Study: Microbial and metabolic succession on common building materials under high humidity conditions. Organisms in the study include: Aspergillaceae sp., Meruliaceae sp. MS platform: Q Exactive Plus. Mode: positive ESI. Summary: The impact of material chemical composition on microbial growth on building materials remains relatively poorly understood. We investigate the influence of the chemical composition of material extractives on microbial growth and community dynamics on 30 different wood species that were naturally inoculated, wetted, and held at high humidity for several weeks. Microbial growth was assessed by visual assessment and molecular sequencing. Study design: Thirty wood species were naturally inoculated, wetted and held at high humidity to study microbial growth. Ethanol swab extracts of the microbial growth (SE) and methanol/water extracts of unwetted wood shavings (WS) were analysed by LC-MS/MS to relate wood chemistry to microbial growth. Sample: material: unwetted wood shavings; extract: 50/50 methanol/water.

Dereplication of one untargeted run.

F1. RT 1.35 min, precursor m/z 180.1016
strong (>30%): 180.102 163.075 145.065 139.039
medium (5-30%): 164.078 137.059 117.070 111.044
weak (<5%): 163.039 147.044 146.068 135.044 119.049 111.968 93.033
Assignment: The ion is C10H14NO2+. Confidence 1.00.
Assigned peaks: 180.102 C10H14NO2+ (precursor); 163.075 C10H11O2+ (NH3 lost); 145.065 C10H9O+ (H2O + NH3 lost); 137.059 C8H9O2+ (C2H5N lost); 135.044 C8H7O2+ (C2H7N lost); 117.070 C9H9+ (CH5NO2 lost); 111.044 C6H7O2+ (C4H7N lost)

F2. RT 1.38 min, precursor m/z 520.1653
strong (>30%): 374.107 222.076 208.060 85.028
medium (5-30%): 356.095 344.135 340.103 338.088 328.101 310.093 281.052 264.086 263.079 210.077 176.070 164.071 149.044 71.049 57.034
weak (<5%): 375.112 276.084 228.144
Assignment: Tentative composition C21H30NO14+. Confidence 0.51.
Assigned peaks: 374.107 C15H20NO10+ (C6H10O4 lost); 344.135 C15H22NO8+ (C6H8O6 lost); 340.103 C15H18NO8+ (C6H12O6 lost); 338.088 C15H16NO8+ (C6H14O6 lost); 328.101 C14H18NO8+ (C7H12O6 lost); 310.093 C14H16NO7+; 264.086 C13H14NO5+; 263.079 C13H13NO5+•; 222.076 C11H12NO4+; 210.077 C10H12NO4+; 208.060 C10H10NO4+; 176.070 C10H10NO2+; 164.071 C9H10NO2+; 149.044 C5H9O5+; 85.028 C4H5O2+; 71.049 C4H7O+; 57.034 C3H5O+

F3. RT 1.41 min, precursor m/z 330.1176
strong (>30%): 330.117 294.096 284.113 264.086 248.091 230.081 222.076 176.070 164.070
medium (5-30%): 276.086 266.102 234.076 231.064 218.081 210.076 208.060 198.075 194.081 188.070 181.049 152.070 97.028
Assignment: The ion is C14H20NO8+. Confidence 1.00.
Assigned peaks: 330.117 C14H20NO8+ (precursor); 294.096 C14H16NO6+ (2 H2O lost); 284.113 C13H18NO6+ (CH2O2 lost); 276.086 C14H14NO5+ (3 H2O lost); 266.102 C13H16NO5+ (CH2O2 + H2O lost); 264.086 C13H14NO5+ (CH6O3 lost); 248.091 C13H14NO4+ (CH6O4 lost); 234.076 C12H12NO4+ (C2H8O4 lost); 231.064 C13H11O4+ (CH9NO4 lost); 230.081 C13H12NO3+ (CH8O5 lost); 222.076 C11H12NO4+ (C3H8O4 lost); 218.081 C12H12NO3+ (C2H8O5 lost); 210.076 C10H12NO4+ (C4H8O4 lost); 208.060 C10H10NO4+ (C4H10O4 lost); 198.075 C9H12NO4+ (C5H8O4 lost); 194.081 C10H12NO3+ (C4H8O5 lost); 188.070 C11H10NO2+ (C3H10O6 lost); 181.049 C9H9O4+ (C5H11NO4 lost); 176.070 C10H10NO2+ (C4H10O6 lost); 164.070 C9H10NO2+ (C5H10O6 lost); 152.070 C8H10NO2+ (C6H10O6 lost); 97.028 C5H5O2+
